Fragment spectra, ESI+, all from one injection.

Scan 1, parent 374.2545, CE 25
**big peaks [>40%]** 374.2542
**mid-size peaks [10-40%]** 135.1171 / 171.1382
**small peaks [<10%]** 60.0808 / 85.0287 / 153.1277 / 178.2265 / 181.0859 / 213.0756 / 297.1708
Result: acylcarnitine; CAR 12:1;O2; C19H35NO6; [M+H]+. The places of the oxygens and of any double bond are not determined.

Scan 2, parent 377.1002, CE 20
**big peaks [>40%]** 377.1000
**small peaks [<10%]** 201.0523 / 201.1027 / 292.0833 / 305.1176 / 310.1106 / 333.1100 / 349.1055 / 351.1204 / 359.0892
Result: C20H18NaO6+; most likely C20H18O6 as [M+Na]+. No structure assigned. Confidence 0.90.
Structure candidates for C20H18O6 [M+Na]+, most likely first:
  Sesamin, c1cc2c(cc1C1OCC3C(c4ccc5c(c4)OCO5)OCC13)OCO2, p=0.29
  something else, p=0.71

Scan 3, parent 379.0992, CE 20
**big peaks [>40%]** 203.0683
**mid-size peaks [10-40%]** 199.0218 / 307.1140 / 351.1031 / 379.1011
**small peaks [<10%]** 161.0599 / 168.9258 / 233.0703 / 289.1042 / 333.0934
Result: C16H20NaO9+; most likely C16H20O9 as [M+Na]+. No structure assigned. Confidence 0.96.

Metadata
Study organism: Homo sapiens
Title: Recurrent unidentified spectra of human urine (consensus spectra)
